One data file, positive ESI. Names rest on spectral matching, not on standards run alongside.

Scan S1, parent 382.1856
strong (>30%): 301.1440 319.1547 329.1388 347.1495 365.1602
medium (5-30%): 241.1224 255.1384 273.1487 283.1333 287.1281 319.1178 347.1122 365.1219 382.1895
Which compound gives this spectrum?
Likely formula C19H24O7 ([M+NH4]+, ion C19H28NO7+). Estimated probability 0.98. Observed at 5.4 min.
Peak formulas, by exact mass: 241.1224 = C16H17O2+; 255.1384 = C17H19O2+; 273.1487 = C17H21O3+; 283.1333 = C18H19O3+ loss of CH9NO4; 287.1281 = C17H19O4+ loss of C2H9NO3; 301.1440 = C18H21O4+ loss of CH7NO3; 319.1178 = C17H19O6+ loss of C2H9NO; 319.1547 = C18H23O5+ loss of CH5NO2; 329.1388 = C19H21O5+ loss of 2 H2O + NH3; 347.1495 = C19H23O6+ loss of H2O + NH3; 365.1602 = C19H25O7+ loss of NH3; 382.1895 = C19H28NO7+ (precursor)

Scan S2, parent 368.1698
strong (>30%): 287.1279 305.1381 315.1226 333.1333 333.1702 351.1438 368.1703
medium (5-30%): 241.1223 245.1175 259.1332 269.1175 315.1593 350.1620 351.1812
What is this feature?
Likely formula C18H22O7 ([M+NH4]+, ion C18H26NO7+). Estimated probability 0.98. Observed at 5.2 min.
Peak formulas, by exact mass: 241.1223 = C16H17O2+; 245.1175 = C15H17O3+; 259.1332 = C16H19O3+; 269.1175 = C17H17O3+ loss of CH9NO4; 287.1279 = C17H19O4+ loss of CH7NO3; 315.1226 = C18H19O5+ loss of 2 H2O + NH3; 333.1333 = C18H21O6+ loss of H2O + NH3; 351.1438 = C18H23O7+ loss of NH3; 368.1703 = C18H26NO7+ (precursor)

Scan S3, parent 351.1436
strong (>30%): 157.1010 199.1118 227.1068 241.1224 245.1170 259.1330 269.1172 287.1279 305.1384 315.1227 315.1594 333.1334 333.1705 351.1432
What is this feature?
Formula only (level 4): ion C18H23O7+; adduct uncertain. Observed at 5.4 min.
Peak formulas, by exact mass: 157.1010 = C12H13+; 199.1118 = C14H15O+; 227.1068 = C15H15O2+; 241.1224 = C16H17O2+; 245.1170 = C15H17O3+; 259.1330 = C16H19O3+ loss of C2H4O4; 269.1172 = C17H17O3+ loss of CH6O4; 287.1279 = C17H19O4+ loss of CH2O2 + H2O; 305.1384 = C17H21O5+ loss of CH2O2; 315.1227 = C18H19O5+ loss of 2 H2O; 333.1334 = C18H21O6+ loss of H2O; 351.1432 = C18H23O7+ (precursor)

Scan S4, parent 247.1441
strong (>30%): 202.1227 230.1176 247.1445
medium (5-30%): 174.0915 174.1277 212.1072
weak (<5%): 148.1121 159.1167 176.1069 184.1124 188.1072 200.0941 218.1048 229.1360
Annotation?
Ion formula C14H19N2O2+; adduct and structure open. Estimated probability 1.00. Observed at 5.0 min.
Peak formulas, by exact mass: 159.1167 = C12H15+ loss of C2H4N2O2; 174.0915 = C11H12NO+ loss of C3H7NO; 174.1277 = C12H16N+ loss of C2H3NO2; 202.1227 = C13H16NO+ loss of CH3NO; 212.1072 = C14H14NO+ loss of H2O + NH3; 230.1176 = C14H16NO2+ loss of NH3; 247.1445 = C14H19N2O2+ (precursor)

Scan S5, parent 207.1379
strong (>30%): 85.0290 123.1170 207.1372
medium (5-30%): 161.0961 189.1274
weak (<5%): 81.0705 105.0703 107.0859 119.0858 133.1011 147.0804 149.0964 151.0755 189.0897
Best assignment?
Ion formula C13H19O2+; adduct and structure open. Estimated probability 1.00. Observed at 5.2 min.
Peak formulas, by exact mass: 85.0290 = C4H5O2+; 123.1170 = C9H15+ loss of C4H4O2; 147.0804 = C10H11O+ loss of C3H8O; 151.0755 = C9H11O2+ loss of C4H8; 161.0961 = C11H13O+ loss of C2H6O; 189.1274 = C13H17O+ loss of H2O; 207.1372 = C13H19O2+ (precursor)

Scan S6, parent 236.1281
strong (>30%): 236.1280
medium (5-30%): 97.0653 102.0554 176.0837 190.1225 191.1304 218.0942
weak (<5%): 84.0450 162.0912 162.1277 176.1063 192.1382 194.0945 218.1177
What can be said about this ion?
Ion formula C13H18NO3+; adduct and structure open. Estimated probability 0.99. Observed at 5.6 min.
Peak formulas, by exact mass: 84.0450 = C4H6NO+; 97.0653 = C6H9O+; 102.0554 = C4H8NO2+; 162.0912 = C10H12NO+ loss of C3H6O2; 162.1277 = C11H16N+ loss of C2H2O3; 176.0837 = C11H12O2+•; 190.1225 = C12H16NO+ loss of CH2O2; 191.1304 = C12H17NO+•; 192.1382 = C12H18NO+ loss of CO2; 194.0945 = C11H14O3+•; 218.0942 = C13H14O3+•; 218.1177 = C13H16NO2+ loss of H2O; 236.1280 = C13H18NO3+ (precursor)

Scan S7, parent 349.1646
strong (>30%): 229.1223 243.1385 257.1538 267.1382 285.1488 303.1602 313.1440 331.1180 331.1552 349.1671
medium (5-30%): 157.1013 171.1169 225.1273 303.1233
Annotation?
Level 4: C19H25O6+. Observed at 5.7 min.
Peak formulas, by exact mass: 157.1013 = C12H13+; 171.1169 = C13H15+; 225.1273 = C16H17O+; 229.1223 = C15H17O2+; 243.1385 = C16H19O2+; 257.1538 = C17H21O2+ loss of C2H4O4; 267.1382 = C18H19O2+ loss of CH6O4; 285.1488 = C18H21O3+ loss of CH2O2 + H2O; 303.1233 = C17H19O5+ loss of C2H6O; 303.1602 = C18H23O4+ loss of CH2O2; 313.1440 = C19H21O4+ loss of 2 H2O; 331.1552 = C19H23O5+ loss of H2O; 349.1671 = C19H25O6+ (precursor)

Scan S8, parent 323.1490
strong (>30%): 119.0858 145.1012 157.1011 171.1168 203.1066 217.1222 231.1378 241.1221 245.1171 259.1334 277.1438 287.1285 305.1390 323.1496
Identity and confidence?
Likely formula C17H22O6 ([M+H]+, ion C17H23O6+). Estimated probability 0.90. Observed at 5.5 min.
Peak formulas, by exact mass: 119.0858 = C9H11+; 157.1011 = C12H13+; 171.1168 = C13H15+; 203.1066 = C13H15O2+; 217.1222 = C14H17O2+; 231.1378 = C15H19O2+ loss of C2H4O4; 241.1221 = C16H17O2+ loss of CH6O4; 245.1171 = C15H17O3+ loss of C2H6O3; 259.1334 = C16H19O3+ loss of CH2O2 + H2O; 277.1438 = C16H21O4+ loss of CH2O2; 287.1285 = C17H19O4+ loss of 2 H2O; 305.1390 = C17H21O5+ loss of H2O; 323.1496 = C17H23O6+ (precursor)

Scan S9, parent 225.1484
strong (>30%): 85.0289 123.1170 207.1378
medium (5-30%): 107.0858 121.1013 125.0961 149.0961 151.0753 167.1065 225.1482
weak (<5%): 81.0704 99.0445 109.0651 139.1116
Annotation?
Likely formula C13H20O3 ([M+H]+, ion C13H21O3+). Estimated probability 0.96. Observed at 5.1 min.
Peak formulas, by exact mass: 81.0704 = C6H9+; 85.0289 = C4H5O2+; 107.0858 = C8H11+; 123.1170 = C9H15+; 125.0961 = C8H13O+; 139.1116 = C9H15O+ loss of C4H6O2; 149.0961 = C10H13O+ loss of C3H8O2; 151.0753 = C9H11O2+ loss of C4H10O; 167.1065 = C10H15O2+ loss of C3H6O; 207.1378 = C13H19O2+ loss of H2O; 225.1482 = C13H21O3+ (precursor)

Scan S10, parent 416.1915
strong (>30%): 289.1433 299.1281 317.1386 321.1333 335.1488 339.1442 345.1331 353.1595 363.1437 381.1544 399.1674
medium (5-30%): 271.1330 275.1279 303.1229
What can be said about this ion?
Likely formula C19H26O9 ([M+NH4]+, ion C19H30NO9+). Estimated probability 0.91. Observed at 5.2 min.
Peak formulas, by exact mass: 271.1330 = C17H19O3+; 275.1279 = C16H19O4+; 289.1433 = C17H21O4+; 299.1281 = C18H19O4+; 303.1229 = C17H19O5+; 317.1386 = C18H21O5+ loss of CH9NO4; 321.1333 = C17H21O6+ loss of C2H9NO3; 335.1488 = C18H23O6+ loss of CH7NO3; 339.1442 = C17H23O7+ loss of C2H7NO2; 345.1331 = C19H21O6+ loss of H9NO3; 353.1595 = C18H25O7+ loss of CH5NO2; 363.1437 = C19H23O7+ loss of 2 H2O + NH3; 381.1544 = C19H25O8+ loss of H2O + NH3; 399.1674 = C19H27O9+ loss of NH3

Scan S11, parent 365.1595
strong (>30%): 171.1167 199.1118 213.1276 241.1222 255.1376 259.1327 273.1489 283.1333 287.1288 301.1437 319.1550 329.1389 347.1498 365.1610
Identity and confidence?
Ion formula C19H25O7+; adduct and structure open. Estimated probability 1.00. Observed at 5.4 min.
Peak formulas, by exact mass: 171.1167 = C13H15+; 199.1118 = C14H15O+; 213.1276 = C15H17O+; 241.1222 = C16H17O2+; 259.1327 = C16H19O3+; 273.1489 = C17H21O3+ loss of C2H4O4; 283.1333 = C18H19O3+ loss of CH6O4; 287.1288 = C17H19O4+ loss of C2H6O3; 301.1437 = C18H21O4+ loss of CH2O2 + H2O; 319.1550 = C18H23O5+ loss of CH2O2; 329.1389 = C19H21O5+ loss of 2 H2O; 347.1498 = C19H23O6+ loss of H2O; 365.1610 = C19H25O7+ (precursor)

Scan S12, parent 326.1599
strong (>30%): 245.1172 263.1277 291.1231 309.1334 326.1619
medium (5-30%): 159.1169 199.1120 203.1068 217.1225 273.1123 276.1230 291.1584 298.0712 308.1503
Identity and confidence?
Ion formula C16H24NO6+; adduct and structure open. Estimated probability 1.00. Observed at 5.1 min.
Peak formulas, by exact mass: 159.1169 = C12H15+; 199.1120 = C14H15O+; 203.1068 = C13H15O2+; 217.1225 = C14H17O2+; 245.1172 = C15H17O3+ loss of CH7NO3; 263.1277 = C15H19O4+ loss of CH5NO2; 273.1123 = C16H17O4+ loss of 2 H2O + NH3; 276.1230 = C15H18NO4+ loss of CH6O2; 291.1231 = C16H19O5+ loss of H2O + NH3; 308.1503 = C16H22NO5+ loss of H2O; 309.1334 = C16H21O6+ loss of NH3; 326.1619 = C16H24NO6+ (precursor)

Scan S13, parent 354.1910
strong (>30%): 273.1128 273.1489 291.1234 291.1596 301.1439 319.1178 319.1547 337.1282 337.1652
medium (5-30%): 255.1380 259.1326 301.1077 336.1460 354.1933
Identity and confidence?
Likely formula C18H24O6 ([M+NH4]+, ion C18H28NO6+). Estimated probability 0.99. Observed at 5.3 min.
Peak formulas, by exact mass: 255.1380 = C17H19O2+ loss of CH9NO4; 273.1128 = C16H17O4+ loss of C2H11NO2; 273.1489 = C17H21O3+ loss of CH7NO3; 291.1234 = C16H19O5+ loss of C2H9NO; 291.1596 = C17H23O4+ loss of CH5NO2; 301.1439 = C18H21O4+ loss of 2 H2O + NH3; 319.1547 = C18H23O5+ loss of H2O + NH3; 337.1652 = C18H25O6+ loss of NH3; 354.1933 = C18H28NO6+ (precursor)

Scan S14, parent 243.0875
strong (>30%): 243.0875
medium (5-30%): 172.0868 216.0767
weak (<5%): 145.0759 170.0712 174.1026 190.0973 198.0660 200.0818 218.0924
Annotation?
[M+H]+ of lumichrome (C12H10N4O2); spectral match. Oc1nc(O)c2nc3cc(C)c(C)cc3nc2n1. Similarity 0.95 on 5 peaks. Observed at 5.3 min.
Peak formulas, by exact mass: 172.0868 = C10H10N3+ loss of C2HNO2; 198.0660 = C11H8N3O+ loss of CH3NO; 200.0818 = C11H10N3O+ loss of HNCO; 216.0767 = C11H10N3O2+ loss of HCN; 243.0875 = C12H11N4O2+ (precursor)

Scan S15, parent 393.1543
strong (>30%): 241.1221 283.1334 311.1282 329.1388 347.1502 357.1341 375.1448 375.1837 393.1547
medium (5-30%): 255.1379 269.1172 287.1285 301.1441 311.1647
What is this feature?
Ion formula C20H25O8+; adduct and structure open. Estimated probability 1.00. Observed at 5.3 min.
Peak formulas, by exact mass: 241.1221 = C16H17O2+; 255.1379 = C17H19O2+; 269.1172 = C17H17O3+; 283.1334 = C18H19O3+; 287.1285 = C17H19O4+; 301.1441 = C18H21O4+ loss of C2H4O4; 311.1282 = C19H19O4+ loss of CH6O4; 329.1388 = C19H21O5+ loss of CH2O2 + H2O; 347.1502 = C19H23O6+ loss of CH2O2; 357.1341 = C20H21O6+ loss of 2 H2O; 375.1448 = C20H23O7+ loss of H2O; 393.1547 = C20H25O8+ (precursor)

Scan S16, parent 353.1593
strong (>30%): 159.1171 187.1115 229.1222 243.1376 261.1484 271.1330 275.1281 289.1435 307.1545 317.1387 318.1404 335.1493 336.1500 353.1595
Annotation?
The ion is best explained as C18H25O7+. Observed at 5.5 min.
Peak formulas, by exact mass: 159.1171 = C12H15+; 187.1115 = C13H15O+; 229.1222 = C15H17O2+; 261.1484 = C16H21O3+ loss of C2H4O4; 271.1330 = C17H19O3+ loss of CH6O4; 275.1281 = C16H19O4+ loss of C2H6O3; 289.1435 = C17H21O4+ loss of CH2O2 + H2O; 307.1545 = C17H23O5+ loss of CH2O2; 317.1387 = C18H21O5+ loss of 2 H2O; 335.1493 = C18H23O6+ loss of H2O; 353.1595 = C18H25O7+ (precursor)

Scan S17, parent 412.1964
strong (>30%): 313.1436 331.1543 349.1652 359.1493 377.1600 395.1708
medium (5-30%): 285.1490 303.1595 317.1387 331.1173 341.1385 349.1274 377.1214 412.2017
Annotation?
Likely formula C20H26O8 ([M+NH4]+, ion C20H30NO8+). Estimated probability 0.96. Observed at 5.4 min.
Peak formulas, by exact mass: 285.1490 = C18H21O3+; 303.1595 = C18H23O4+; 313.1436 = C19H21O4+ loss of CH9NO4; 317.1387 = C18H21O5+ loss of C2H9NO3; 331.1543 = C19H23O5+ loss of CH7NO3; 341.1385 = C20H21O5+ loss of H9NO3; 349.1652 = C19H25O6+ loss of CH5NO2; 359.1493 = C20H23O6+ loss of 2 H2O + NH3; 377.1600 = C20H25O7+ loss of H2O + NH3; 395.1708 = C20H27O8+ loss of NH3; 412.2017 = C20H30NO8+ (precursor)

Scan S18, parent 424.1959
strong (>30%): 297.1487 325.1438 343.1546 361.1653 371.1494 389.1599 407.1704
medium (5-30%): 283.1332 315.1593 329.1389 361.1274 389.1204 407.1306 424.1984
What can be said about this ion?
Likely formula C21H26O8 ([M+NH4]+, ion C21H30NO8+). Estimated probability 0.96. Observed at 5.4 min.
Peak formulas, by exact mass: 283.1332 = C18H19O3+; 297.1487 = C19H21O3+; 315.1593 = C19H23O4+; 325.1438 = C20H21O4+ loss of CH9NO4; 329.1389 = C19H21O5+ loss of C2H9NO3; 343.1546 = C20H23O5+ loss of CH7NO3; 361.1653 = C20H25O6+ loss of CH5NO2; 371.1494 = C21H23O6+ loss of 2 H2O + NH3; 389.1599 = C21H25O7+ loss of H2O + NH3; 407.1704 = C21H27O8+ loss of NH3; 424.1984 = C21H30NO8+ (precursor)

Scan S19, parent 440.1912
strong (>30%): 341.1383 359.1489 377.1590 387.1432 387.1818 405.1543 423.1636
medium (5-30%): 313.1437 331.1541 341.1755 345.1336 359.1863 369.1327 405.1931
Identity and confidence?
Likely formula C21H26O9 ([M+NH4]+, ion C21H30NO9+). Estimated probability 0.97. Observed at 5.4 min.
Peak formulas, by exact mass: 313.1437 = C19H21O4+; 331.1541 = C19H23O5+; 341.1383 = C20H21O5+ loss of CH9NO4; 345.1336 = C19H21O6+ loss of C2H9NO3; 359.1489 = C20H23O6+ loss of CH7NO3; 405.1543 = C21H25O8+ loss of H2O + NH3

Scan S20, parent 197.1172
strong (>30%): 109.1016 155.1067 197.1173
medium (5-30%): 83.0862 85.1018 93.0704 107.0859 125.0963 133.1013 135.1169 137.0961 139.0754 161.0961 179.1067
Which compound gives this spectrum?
Ion formula C11H17O3+; adduct and structure open. Estimated probability 1.00. Observed at 5.3 min.
Peak formulas, by exact mass: 83.0862 = C6H11+; 85.1018 = C6H13+; 93.0704 = C7H9+; 107.0859 = C8H11+ loss of C3H6O3; 109.1016 = C8H13+ loss of C3H4O3; 125.0963 = C8H13O+ loss of C3H4O2; 135.1169 = C10H15+ loss of CH2O3; 137.0961 = C9H13O+ loss of C2H4O2; 139.0754 = C8H11O2+ loss of C3H6O; 155.1067 = C9H15O2+ loss of C2H2O; 161.0961 = C11H13O+ loss of 2 H2O; 179.1067 = C11H15O2+ loss of H2O; 197.1173 = C11H17O3+ (precursor)

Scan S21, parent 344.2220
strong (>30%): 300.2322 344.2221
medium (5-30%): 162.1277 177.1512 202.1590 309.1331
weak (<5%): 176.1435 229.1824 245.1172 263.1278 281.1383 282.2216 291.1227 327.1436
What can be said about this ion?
Ion formula C21H30NO3+; adduct and structure open. Estimated probability 0.94. Observed at 5.2 min.
Peak formulas, by exact mass: 162.1277 = C11H16N+; 176.1435 = C12H18N+; 177.1512 = C12H19N+•; 202.1590 = C14H20N+; 245.1172 = C15H17O3+ loss of C6H13N; 282.2216 = C20H28N+ loss of CH2O3; 300.2322 = C20H30NO+ loss of CO2; 344.2221 = C21H30NO3+ (precursor)

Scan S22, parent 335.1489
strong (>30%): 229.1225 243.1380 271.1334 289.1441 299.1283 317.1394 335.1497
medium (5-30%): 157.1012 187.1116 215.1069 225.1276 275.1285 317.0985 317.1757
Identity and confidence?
Ion formula C18H23O6+; adduct and structure open. Estimated probability 1.00. Observed at 5.7 min.
Peak formulas, by exact mass: 157.1012 = C12H13+; 187.1116 = C13H15O+; 215.1069 = C14H15O2+; 225.1276 = C16H17O+; 229.1225 = C15H17O2+; 243.1380 = C16H19O2+ loss of C2H4O4; 271.1334 = C17H19O3+ loss of CH2O2 + H2O; 275.1285 = C16H19O4+ loss of C2H4O2; 289.1441 = C17H21O4+ loss of CH2O2; 299.1283 = C18H19O4+ loss of 2 H2O; 317.1394 = C18H21O5+ loss of H2O; 335.1497 = C18H23O6+ (precursor)

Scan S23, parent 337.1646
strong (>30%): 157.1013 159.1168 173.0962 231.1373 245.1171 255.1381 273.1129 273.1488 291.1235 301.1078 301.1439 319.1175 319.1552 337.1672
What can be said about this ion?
Likely formula C18H24O6 ([M+H]+, ion C18H25O6+). Estimated probability 0.94. Observed at 5.2 min.
Peak formulas, by exact mass: 157.1013 = C12H13+; 159.1168 = C12H15+; 173.0962 = C12H13O+; 245.1171 = C15H17O3+ loss of C3H8O3; 255.1381 = C17H19O2+ loss of CH6O4; 273.1129 = C16H17O4+ loss of C2H8O2; 273.1488 = C17H21O3+ loss of CH2O2 + H2O; 291.1235 = C16H19O5+ loss of C2H6O; 301.1439 = C18H21O4+ loss of 2 H2O; 319.1552 = C18H23O5+ loss of H2O; 337.1672 = C18H25O6+ (precursor)

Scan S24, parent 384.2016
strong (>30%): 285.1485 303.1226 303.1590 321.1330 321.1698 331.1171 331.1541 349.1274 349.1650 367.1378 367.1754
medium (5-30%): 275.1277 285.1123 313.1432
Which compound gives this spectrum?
Likely formula C19H26O7 ([M+NH4]+, ion C19H30NO7+). Estimated probability 0.99. Observed at 5.5 min.
Peak formulas, by exact mass: 275.1277 = C16H19O4+; 285.1123 = C17H17O4+ loss of C2H13NO3; 285.1485 = C18H21O3+ loss of CH9NO4; 303.1226 = C17H19O5+ loss of C2H11NO2; 303.1590 = C18H23O4+ loss of CH7NO3; 321.1698 = C18H25O5+ loss of CH5NO2; 331.1541 = C19H23O5+ loss of 2 H2O + NH3; 349.1650 = C19H25O6+ loss of H2O + NH3; 367.1754 = C19H27O7+ loss of NH3

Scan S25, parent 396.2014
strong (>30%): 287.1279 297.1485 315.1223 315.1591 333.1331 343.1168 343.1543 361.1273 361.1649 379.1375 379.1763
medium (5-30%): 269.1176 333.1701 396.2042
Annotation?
Likely formula C20H26O7 ([M+NH4]+, ion C20H30NO7+). Estimated probability 0.99. Observed at 5.5 min.
Peak formulas, by exact mass: 269.1176 = C17H17O3+; 287.1279 = C17H19O4+; 297.1485 = C19H21O3+ loss of CH9NO4; 315.1591 = C19H23O4+ loss of CH7NO3; 333.1701 = C19H25O5+ loss of CH5NO2; 343.1543 = C20H23O5+ loss of 2 H2O + NH3; 361.1649 = C20H25O6+ loss of H2O + NH3; 379.1763 = C20H27O7+ loss of NH3; 396.2042 = C20H30NO7+ (precursor)

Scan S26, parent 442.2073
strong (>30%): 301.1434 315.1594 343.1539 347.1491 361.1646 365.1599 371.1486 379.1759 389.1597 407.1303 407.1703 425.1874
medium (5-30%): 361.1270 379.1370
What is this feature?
Likely formula C21H28O9 ([M+NH4]+, ion C21H32NO9+). Estimated probability 0.98. Observed at 5.6 min.
Peak formulas, by exact mass: 301.1434 = C18H21O4+; 315.1594 = C19H23O4+; 343.1539 = C20H23O5+ loss of CH9NO4; 347.1491 = C19H23O6+ loss of C2H9NO3; 361.1646 = C20H25O6+ loss of CH7NO3; 365.1599 = C19H25O7+ loss of C2H7NO2; 379.1759 = C20H27O7+ loss of CH5NO2; 389.1597 = C21H25O7+ loss of 2 H2O + NH3; 407.1703 = C21H27O8+ loss of H2O + NH3

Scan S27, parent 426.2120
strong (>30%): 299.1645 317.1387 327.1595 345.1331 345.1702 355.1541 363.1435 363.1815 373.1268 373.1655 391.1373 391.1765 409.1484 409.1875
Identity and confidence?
Likely formula C21H28O8 ([M+NH4]+, ion C21H32NO8+). Estimated probability 0.97. Observed at 5.6 min.
Peak formulas, by exact mass: 299.1645 = C19H23O3+; 317.1387 = C18H21O5+; 327.1595 = C20H23O4+ loss of CH9NO4; 345.1702 = C20H25O5+ loss of CH7NO3; 355.1541 = C21H23O5+ loss of H9NO3; 363.1815 = C20H27O6+ loss of CH5NO2; 373.1655 = C21H25O6+ loss of 2 H2O + NH3; 391.1765 = C21H27O7+ loss of H2O + NH3; 409.1875 = C21H29O8+ loss of NH3

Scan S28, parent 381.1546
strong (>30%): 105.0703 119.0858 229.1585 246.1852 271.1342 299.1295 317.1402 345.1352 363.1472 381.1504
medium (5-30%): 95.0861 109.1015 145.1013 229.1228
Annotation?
Ion formula C19H25O8+; adduct and structure open. Estimated probability 0.99. Observed at 5.2 min.
Peak formulas, by exact mass: 95.0861 = C7H11+; 105.0703 = C8H9+; 109.1015 = C8H13+; 119.0858 = C9H11+; 229.1228 = C15H17O2+; 229.1585 = C16H21O+; 271.1342 = C17H19O3+; 299.1295 = C18H19O4+ loss of CH6O4; 317.1402 = C18H21O5+ loss of CH2O2 + H2O; 345.1352 = C19H21O6+ loss of 2 H2O

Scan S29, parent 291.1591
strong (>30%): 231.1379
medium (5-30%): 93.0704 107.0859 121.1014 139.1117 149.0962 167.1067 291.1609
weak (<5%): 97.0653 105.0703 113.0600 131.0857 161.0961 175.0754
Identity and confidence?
Ion formula C17H23O4+; adduct and structure open. Estimated probability 1.00. Observed at 5.6 min.
Peak formulas, by exact mass: 93.0704 = C7H9+; 105.0703 = C8H9+; 107.0859 = C8H11+; 139.1117 = C9H15O+; 149.0962 = C10H13O+; 167.1067 = C10H15O2+; 175.0754 = C11H11O2+; 231.1379 = C15H19O2+ loss of C2H4O2; 291.1609 = C17H23O4+ (precursor)

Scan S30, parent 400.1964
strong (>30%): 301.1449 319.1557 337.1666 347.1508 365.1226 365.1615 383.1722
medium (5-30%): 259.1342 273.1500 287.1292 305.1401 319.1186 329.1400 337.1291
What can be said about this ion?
Likely formula C19H26O8 ([M+NH4]+, ion C19H30NO8+). Estimated probability 0.98. Observed at 5.4 min.
Peak formulas, by exact mass: 259.1342 = C16H19O3+; 273.1500 = C17H21O3+; 287.1292 = C17H19O4+; 301.1449 = C18H21O4+ loss of CH9NO4; 305.1401 = C17H21O5+ loss of C2H9NO3; 319.1186 = C17H19O6+ loss of C2H11NO2; 319.1557 = C18H23O5+ loss of CH7NO3; 329.1400 = C19H21O5+ loss of H9NO3; 337.1291 = C17H21O7+ loss of C2H9NO; 337.1666 = C18H25O6+ loss of CH5NO2; 347.1508 = C19H23O6+ loss of 2 H2O + NH3; 365.1615 = C19H25O7+ loss of H2O + NH3; 383.1722 = C19H27O8+ loss of NH3

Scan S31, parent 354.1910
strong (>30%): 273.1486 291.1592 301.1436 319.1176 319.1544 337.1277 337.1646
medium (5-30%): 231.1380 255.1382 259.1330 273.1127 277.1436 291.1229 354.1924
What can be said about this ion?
Ion formula C18H28NO6+; adduct and structure open. Estimated probability 1.00. Observed at 5.7 min.
Peak formulas, by exact mass: 231.1380 = C15H19O2+; 255.1382 = C17H19O2+ loss of CH9NO4; 259.1330 = C16H19O3+ loss of C2H9NO3; 273.1127 = C16H17O4+ loss of C2H11NO2; 273.1486 = C17H21O3+ loss of CH7NO3; 277.1436 = C16H21O4+ loss of C2H7NO2; 291.1229 = C16H19O5+ loss of C2H9NO; 291.1592 = C17H23O4+ loss of CH5NO2; 301.1436 = C18H21O4+ loss of 2 H2O + NH3; 319.1544 = C18H23O5+ loss of H2O + NH3; 337.1646 = C18H25O6+ loss of NH3; 354.1924 = C18H28NO6+ (precursor)

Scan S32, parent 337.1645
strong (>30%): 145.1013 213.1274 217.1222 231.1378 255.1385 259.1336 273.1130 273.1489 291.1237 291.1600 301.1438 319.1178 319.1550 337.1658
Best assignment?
Likely formula C18H24O6 ([M+H]+, ion C18H25O6+). Estimated probability 0.95. Observed at 5.5 min.
Peak formulas, by exact mass: 213.1274 = C15H17O+; 217.1222 = C14H17O2+; 231.1378 = C15H19O2+; 255.1385 = C17H19O2+ loss of CH6O4; 259.1336 = C16H19O3+ loss of C2H6O3; 273.1130 = C16H17O4+ loss of C2H8O2; 273.1489 = C17H21O3+ loss of CH2O2 + H2O; 291.1237 = C16H19O5+ loss of C2H6O; 291.1600 = C17H23O4+ loss of CH2O2; 301.1438 = C18H21O4+ loss of 2 H2O; 319.1550 = C18H23O5+ loss of H2O; 337.1658 = C18H25O6+ (precursor)

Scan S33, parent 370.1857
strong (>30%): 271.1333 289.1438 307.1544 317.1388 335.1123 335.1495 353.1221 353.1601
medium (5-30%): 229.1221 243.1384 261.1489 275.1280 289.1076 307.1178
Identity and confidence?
Likely formula C18H24O7 ([M+NH4]+, ion C18H28NO7+). Estimated probability 0.98. Observed at 5.2 min.
Peak formulas, by exact mass: 229.1221 = C15H17O2+; 243.1384 = C16H19O2+; 261.1489 = C16H21O3+; 271.1333 = C17H19O3+ loss of CH9NO4; 275.1280 = C16H19O4+ loss of C2H9NO3; 289.1076 = C16H17O5+ loss of C2H11NO2; 289.1438 = C17H21O4+ loss of CH7NO3; 307.1178 = C16H19O6+ loss of C2H9NO; 307.1544 = C17H23O5+ loss of CH5NO2; 317.1388 = C18H21O5+ loss of 2 H2O + NH3; 335.1495 = C18H23O6+ loss of H2O + NH3; 353.1601 = C18H25O7+ loss of NH3

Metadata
Source given for the study: environmental samples
MS platform: Q Exactive
Study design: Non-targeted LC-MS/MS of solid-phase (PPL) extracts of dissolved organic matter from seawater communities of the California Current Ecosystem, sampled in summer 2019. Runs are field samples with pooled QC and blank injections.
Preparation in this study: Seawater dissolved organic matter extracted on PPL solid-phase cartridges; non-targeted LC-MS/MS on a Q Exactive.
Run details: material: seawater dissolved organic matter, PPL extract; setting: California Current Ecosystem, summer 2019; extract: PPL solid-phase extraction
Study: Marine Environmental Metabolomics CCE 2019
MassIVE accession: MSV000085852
